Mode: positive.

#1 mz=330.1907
330.191 534 precursor
253.106 116
247.047 112
229.039 98
225.112 117 C12H17O4+
169.085 126
154.086 393 C8H12NO2+
151.076 779 C9H11O2+
149.059 491 C9H9O2+
144.102 235 C7H14NO2+
123.081 999 C8H11O+
105.070 157 C8H9+
95.086 230 C7H11+
85.029 670 C4H5O2+
Call: CAR 9:2;O2, C16H27NO6, [M+H]+; acylcarnitine by its class-specific fragments. Observed at 159 s.

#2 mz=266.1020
181.015 70
163.002 97
148.059 286
144.991 133
130.050 849 C5H8NO3+
121.084 83
120.081 117
116.994 46
102.054 226 C4H8NO2+
98.987 66
92.058 59
91.054 999 C7H7+
84.961 86
84.045 519 C4H6NO+
Call: [M+H]+ of C13H15NO5. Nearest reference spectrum N-Phenylacetylglutamic acid, O=C(O)CCC(NC(=O)Cc1ccccc1)C(=O)O; the fit is partial, so an isomer is as likely. Observed at 161 s.

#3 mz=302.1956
302.195 999 precursor
170.027 306
159.030 148
145.049 110 C6H9O4+
144.102 444 C7H14NO2+
141.017 410 C6H5O4+
139.058 98
138.055 288 C7H8NO2+
125.095 106
99.080 927 C6H11O+
91.054 190 C7H7+
85.067 110
85.029 504 C4H5O2+
81.070 919 C6H9+
Call: CAR 8:1;O, C15H27NO5, [M+H]+; acylcarnitine by its class-specific fragments. Only the carbons, unsaturation and extra oxygens of the chain are known. Observed at 163 s.

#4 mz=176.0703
131.068 148
130.065 999 C9H8N+ loss of CH2O2
105.045 28
103.054 157 C8H7+ loss of C2H3NO2
91.055 23
81.069 24
Call: Ion formula C10H10NO2+; adduct and structure open. Observed at 166 s.

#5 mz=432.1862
429.174 35
379.139 35
251.128 34
203.108 81 C13H15O2+
191.105 36
176.115 125
175.112 999 C12H15O+
159.029 35
157.101 118 C12H13+
149.058 43
145.100 139
141.017 100 C6H5O4+
119.086 47 C9H11+
85.030 33
Call: Likely formula C19H26O10 ([M+NH4]+, ion C19H30NO10+). Observed at 168 s.

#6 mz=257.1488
166.123 17
147.076 159 C5H11N2O3+
131.053 54
130.050 999 C5H8NO3+
129.066 60 C5H9N2O2+
128.107 34
111.080 70 C7H11O+
102.057 20
101.072 37
85.049 18
85.030 37
84.045 378 C4H6NO+
83.087 55
83.062 21
Call: Likely formula C12H20N2O4 ([M+H]+, ion C12H21N2O4+). Observed at 176 s.
Structure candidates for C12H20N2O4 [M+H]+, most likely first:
  N(2)-[(2E)-3-methylhex-2-enoyl]-glutamine, CCCC(C)=CC(=O)NC(CCC(N)=O)C(=O)O, p=17%
  5-amino-2-(hept-2-enoylamino)-5-oxopentanoic acid, CCCCC=CC(=O)NC(CCC(N)=O)C(=O)O (in silico), p=6%
  none of these, p=77%

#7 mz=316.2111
316.211 324 precursor
249.063 89
241.141 193
231.055 86
155.107 126 C9H15O2+
149.061 441
144.101 231 C7H14NO2+
139.113 180 C9H15O+
137.098 91
130.065 519 C9H8N+
111.082 101
109.101 999 C8H13+
105.034 197 C7H5O+
85.029 890 C4H5O2+
Call: Fragments are those of a acylcarnitine. Mass fits CAR 9:1;O, C16H29NO5, as [M+H]+. Observed at 176 s.

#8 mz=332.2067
332.207 839 precursor
273.133 189 C13H21O6+ loss of C3H9N
255.122 179 C13H19O5+ loss of C3H11NO
189.112 432 C9H17O4+
171.101 826 C9H15O3+
153.091 681 C9H13O2+
144.102 241 C7H14NO2+
143.107 143 C8H15O2+
135.080 98 C9H11O+
125.096 722 C8H13O+
107.086 122 C8H11+
97.102 325 C7H13+
85.029 999 C4H5O2+
83.086 105 C6H11+
Call: Lipid: CAR 9:1;O2 (C16H29NO6, [M+H]+). Observed at 179 s.

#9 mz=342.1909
342.192 532 precursor
269.119 254
237.112 313 C13H17O4+
235.079 647
207.083 485
189.073 999
163.075 827 C10H11O2+
161.042 443
157.101 436 C12H13+
144.102 323 C7H14NO2+
135.081 663 C9H11O+
107.086 251 C8H11+
93.070 253 C7H9+
85.029 975 C4H5O2+
Call: [M+H]+ of CAR 10:3;O2, C17H27NO6 (rule-based lipid annotation). Observed at 180 s.

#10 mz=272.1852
272.185 242 precursor
231.053 115
213.112 313 C11H17O4+ loss of C3H9N
213.045 90
205.073 34
193.085 75
193.037 35
187.061 57
144.102 64 C7H14NO2+
130.048 29
93.070 41 C7H9+
86.033 43
85.029 999 C4H5O2+
83.086 108 C6H11+
Call: Level 3: CAR 7:1 | C14H25NO4 | [M+H]+. Double-bond position and branching are not determined. Observed at 181 s.

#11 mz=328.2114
328.212 245 precursor
273.133 70
189.111 138 C9H17O4+
171.101 227 C9H15O3+
153.090 230 C9H13O2+
149.096 115 C10H13O+
144.102 217 C7H14NO2+
125.096 342 C8H13O+
121.101 106 C9H13+
107.086 259 C8H11+
97.101 178 C7H13+
85.029 999 C4H5O2+
83.086 73 C6H11+
79.055 101
Call: acylcarnitine; CAR 10:2;O; C17H29NO5; [M+H]+. Observed at 181 s.

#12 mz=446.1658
411.128 32
273.167 133
263.081 30
225.111 28
208.104 136
207.101 999 C12H15O3+
190.094 35
189.091 346 C12H13O2+
179.071 34
162.099 41
161.096 332 C11H13O+
145.102 57 C11H13+
141.018 94 C6H5O4+
119.086 133 C9H11+
Call: Likely formula C19H24O11 ([M+NH4]+, ion C19H28NO11+). Observed at 185 s.

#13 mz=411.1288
368.082 61
225.107 55
217.072 58
208.106 108
207.101 999 C12H15O3+
191.105 76
190.093 103
189.091 790 C12H13O2+
171.077 56
161.097 265 C11H13O+
158.044 71
145.101 114 C11H13+
141.018 205 C6H5O4+
119.085 378 C9H11+
Call: Ion formula C19H23O10+; adduct and structure open. Observed at 186 s.

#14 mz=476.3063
459.277 196
297.069 171
291.131 648
275.075 177
260.112 604 C11H18NO6+
251.179 182 C19H23+
251.063 342
216.123 320 C10H18NO4+
191.104 221
177.113 513 C8H17O4+
133.086 999 C6H13O3+
123.118 164
110.072 164
89.060 970 C4H9O2+
Call: Ion formula C20H46NO11+; adduct and structure open. Observed at 187 s.

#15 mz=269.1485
179.070 79 C10H11O3+ loss of C3H10N2O
161.097 95 C11H13O+
159.117 118 C12H15+
147.076 223 C5H11N2O3+
140.107 74 C8H14NO+
130.050 999 C5H8NO3+
129.064 81
123.080 187 C8H11O+
119.086 77 C9H11+
117.069 143 C9H9+
105.071 109 C8H9+
95.086 576 C7H11+
84.045 252 C4H6NO+
81.070 81 C6H9+
Call: Likely formula C13H20N2O4 ([M+H]+, ion C13H21N2O4+). Observed at 188 s.

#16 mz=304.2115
304.211 401 precursor
245.136 34
227.128 68 C12H19O4+ loss of C3H11NO
188.071 52
159.092 56
146.059 45
145.050 101 C6H9O4+
144.102 238 C7H14NO2+
125.096 88 C8H13O+
103.039 48 C4H7O3+
97.101 33
86.033 41
85.029 999 C4H5O2+
83.086 50 C6H11+
Call: acylcarnitine; CAR 8:0;O; C15H29NO5; [M+H]+. Observed at 192 s.

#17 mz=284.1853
284.186 125 precursor
225.113 69 C12H17O4+ loss of C3H9N
217.075 70
197.080 49 C10H13O4+ loss of C5H13N
157.101 88 C12H13+
145.103 55
144.103 134 C7H14NO2+
129.073 49
123.079 48
121.064 45 C8H9O+
95.086 158 C7H11+
93.070 49 C7H9+
91.055 72
85.029 999 C4H5O2+
Call: Fragments are those of a acylcarnitine. Mass fits CAR 8:2, C15H25NO4, as [M+H]+. Double-bond position and branching are not determined. Observed at 192 s.

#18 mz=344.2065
344.207 999 precursor
285.134 110 C14H21O6+ loss of C3H9N
267.123 139 C14H19O5+ loss of C3H11NO
239.128 625 C13H19O4+
191.106 95
165.091 755 C10H13O2+
157.050 93 C7H9O4+
147.080 656 C10H11O+
144.102 319 C7H14NO2+
137.096 926 C9H13O+
119.086 567 C9H11+
109.102 197 C8H13+
95.086 440 C7H11+
85.029 804 C4H5O2+
Call: [M+H]+ of CAR 10:2;O2, C17H29NO6 (rule-based lipid annotation). Observed at 194 s.

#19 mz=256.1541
203.107 246 C13H15O2+ loss of 2 H2O + NH3
175.112 261 C12H15O+ loss of CH7NO3
163.075 125 C10H11O2+ loss of C3H11NO2
158.105 90
157.101 999 C12H13+ loss of CH9NO4
145.101 44 C11H13+
142.078 116 C11H10+•
133.101 41 C10H13+
130.049 56
129.070 142 C10H9+
119.085 73 C9H11+
117.070 87 C9H9+
107.050 84 C7H7O+
105.070 32
Call: Likely formula C13H18O4 ([M+NH4]+, ion C13H22NO4+). Observed at 196 s.

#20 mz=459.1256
340.121 91 C16H22NO5S+
339.110 81
338.106 406 C16H20NO5S+
286.202 189
261.109 171
241.032 112
205.123 80 C13H17O2+
204.138 112 C13H18NO+
192.110 147
191.106 999 C12H15O2+
159.117 255 C12H15+
151.983 85
145.101 129 C11H13+
85.029 71 C4H5O2+
Call: Likely formula C19H26N2O7S2 ([M+H]+, ion C19H27N2O7S2+). Observed at 197 s.
Structure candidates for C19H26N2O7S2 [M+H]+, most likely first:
  CC(Cc1ccc(C(C)C(=O)NC(CSSCC(N)C(=O)O)C(=O)O)cc1)C(=O)O (in silico), p=17%
  none of these, p=83%

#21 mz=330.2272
330.228 567 precursor
328.211 338
167.106 301 C10H15O2+
151.112 143 C10H15O+
149.060 629 C9H9O2+
144.102 261 C7H14NO2+
139.111 345 C9H15O+
133.100 137 C10H13+
123.117 999 C9H15+
109.101 129 C8H13+
107.086 169 C8H11+
105.034 119 C7H5O+
85.029 837 C4H5O2+
81.070 160 C6H9+
Call: CAR 10:1;O, C17H31NO5, [M+H]+; acylcarnitine by its class-specific fragments. Observed at 199 s.

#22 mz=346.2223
346.223 872 precursor
287.148 129 C14H23O6+ loss of C3H9N
269.138 110 C14H21O5+ loss of C3H11NO
241.143 859 C13H21O4+
203.127 223 C10H19O4+
185.118 159 C10H17O3+
167.106 213 C10H15O2+
157.122 119 C9H17O2+
157.049 137 C7H9O4+
144.103 232
139.112 799 C9H15O+
121.101 185 C9H13+
97.102 115 C7H13+
85.029 999 C4H5O2+
Call: [M+H]+ of CAR 10:1;O2, C17H31NO6 (rule-based lipid annotation). Observed at 201 s.

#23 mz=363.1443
361.179 16
191.106 16
170.060 16
163.074 18
160.119 102
159.117 999 C12H15+
153.126 12
141.019 40
131.086 34
129.071 15
117.070 121 C9H9+
105.070 17
91.054 13
85.028 15
Call: Ion formula C19H23O7+; adduct and structure open. Observed at 203 s.

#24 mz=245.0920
171.063 94
170.060 999 C11H8NO+ loss of C2H5NO2
143.069 16
142.065 197 C10H8N+
116.058 22
115.054 195 C9H7+
Call: Likely formula C13H12N2O3 ([M+H]+, ion C13H13N2O3+). Observed at 203 s.
Structure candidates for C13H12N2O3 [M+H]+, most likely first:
  Indolyl-3-acryloylglycine, O=C(O)CNC(=O)C=Cc1c[nH]c2ccccc12, p=30%
  2-[3-(1H-indol-2-yl)prop-2-enoylamino]acetic acid, O=C(O)CNC(=O)C=Cc1cc2ccccc2[nH]1, p=18%
  none of these, p=52%

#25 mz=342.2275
342.226 630 precursor
262.143 203 C15H20NO3+ loss of C3H12O2
181.122 124 C11H17O2+
163.112 283 C11H15O+
159.117 999 C12H15+
153.128 148 C10H17O+
145.102 231 C11H13+
144.102 270 C7H14NO2+
139.112 276 C9H15O+
135.117 320 C10H15+
121.102 219 C9H13+
119.086 286 C9H11+
95.086 282 C7H11+
85.029 733 C4H5O2+
Call: [M+H]+ of CAR 11:2;O, C18H31NO5 (rule-based lipid annotation). Observed at 207 s.

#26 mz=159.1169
159.117 57 precursor
155.061 76
144.093 59
143.086 35
131.085 109 C10H11+ loss of C2H4
130.076 140
129.070 505 C10H9+ loss of C2H6
128.062 206
118.074 85
117.070 999 C9H9+ loss of C3H6
116.061 235
115.054 836 C9H7+ loss of C3H8
105.070 93 C8H9+ loss of C4H6
91.055 466 C7H7+ loss of C5H8
Call: Ion formula C12H15+; adduct and structure open. May be an in-source fragment. Possibly an in-source product of scan 25. Observed at 209 s.

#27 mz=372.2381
372.238 999 precursor
295.155 79 C16H23O5+ loss of C3H11NO
169.122 96 C10H17O2+
151.111 217 C10H15O+
149.060 116 C9H9O2+
144.102 121 C7H14NO2+
133.101 293 C10H13+
125.096 177 C8H13O+
123.117 148 C9H15+
109.102 82 C8H13+
107.085 100 C8H11+
105.070 112 C8H9+
85.028 132 C4H5O2+
81.071 162 C6H9+
Call: Fragments are those of a acylcarnitine. Mass fits CAR 12:2;O2, C19H33NO6, as [M+H]+. The places of the oxygens and of any double bond are not determined. Observed at 209 s.

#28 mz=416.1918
206.126 117
205.122 885 C13H17O2+
177.091 56 C11H13O2+
164.079 58
163.075 533 C10H11O2+
160.120 124
159.117 999 C12H15+
159.029 45 C6H7O5+
147.080 55 C10H11O+
141.018 116 C6H5O4+
119.086 40 C9H11+
117.070 50 C9H9+
113.023 47 C5H5O3+
107.049 30
Call: Likely formula C19H26O9 ([M+NH4]+, ion C19H30NO9+). Observed at 210 s.

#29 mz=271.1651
180.138 21
147.076 155 C5H11N2O3+
142.123 46 C8H16NO+
131.053 50
130.050 999 C5H8NO3+
129.065 69 C5H9N2O2+
125.096 82 C8H13O+
102.056 19
101.071 43 C4H9N2O+
97.102 53 C7H13+
85.030 24
84.045 403 C4H6NO+
83.086 21
83.061 42 C4H7N2+
Call: Likely formula C13H22N2O4 ([M+H]+, ion C13H23N2O4+). Observed at 210 s.

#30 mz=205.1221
163.075 232 C10H11O2+ loss of C3H6
159.116 453 C12H15+ loss of CH2O2
131.085 218 C10H11+ loss of C3H6O2
130.077 52
129.069 139 C10H9+ loss of C3H8O2
119.085 172 C9H11+ loss of C4H6O2
118.076 182
117.070 999 C9H9+ loss of C4H8O2
116.061 54
115.054 176 C9H7+ loss of C4H10O2
107.049 678 C7H7O+ loss of C6H10O
105.070 83 C8H9+
103.054 58 C8H7+
91.055 262 C7H7+
Call: Ion formula C13H17O2+; adduct and structure open. May be an in-source fragment. May be an in-source fragment of scan 28. Observed at 210 s.

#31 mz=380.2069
380.207 459 precursor
276.132 158
275.128 999 C16H19O4+
192.110 40
191.107 312 C12H15O2+
173.096 151 C12H13O+
163.075 91 C10H11O2+
159.117 143 C12H15+
146.105 54
145.101 487 C11H13+
144.102 106 C7H14NO2+
117.070 146 C9H9+
86.032 19
85.029 462 C4H5O2+
Call: Likely formula C20H29NO6 ([M+H]+, ion C20H30NO6+). Observed at 211 s.
Structure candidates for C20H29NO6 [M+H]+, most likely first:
  CC(Cc1ccc(C(C)C(=O)O)cc1)C(=O)OC(CC(=O)[O-])C[N+](C)(C)C (in silico), p=12%
  CC(Cc1ccc(C(C)C(=O)OC(CC(=O)[O-])C[N+](C)(C)C)cc1)C(=O)O (in silico), p=6%
  none of these, p=82%

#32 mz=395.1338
219.102 23
193.112 13
192.110 118
191.107 999 C12H15O2+
174.099 11
173.096 78 C12H13O+
163.075 19
159.117 31
146.104 31
145.101 213 C11H13+
141.018 84 C6H5O4+
118.076 12
117.070 70 C9H9+
95.013 12
Call: Ion formula C19H23O9+; adduct and structure open. Observed at 212 s.
Structure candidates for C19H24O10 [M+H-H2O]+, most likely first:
  CC(Cc1ccc(C(C)C(=O)OC2OC(C(=O)O)C(O)C(O)C2O)cc1)C(=O)O, p=30%
  none of these, p=70%

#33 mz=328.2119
328.212 999 precursor
269.139 94 C14H21O5+ loss of C3H9N
167.107 192 C10H15O2+
149.096 119 C10H13O+
149.059 96 C9H9O2+
144.102 306 C7H14NO2+
141.127 67 C9H17O+
125.097 589 C8H13O+
121.101 81 C9H13+
107.086 554 C8H11+
97.101 222 C7H13+
85.029 281 C4H5O2+
81.072 162
79.056 142
Call: CAR 10:2;O, C17H29NO5, [M+H]+; acylcarnitine by its class-specific fragments. Observed at 213 s.

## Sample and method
Species: Homo sapiens
MS platform: impact
Method: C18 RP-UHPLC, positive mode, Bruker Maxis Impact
Clinical group: non-type 1 diabetes
Material: Urine
Project: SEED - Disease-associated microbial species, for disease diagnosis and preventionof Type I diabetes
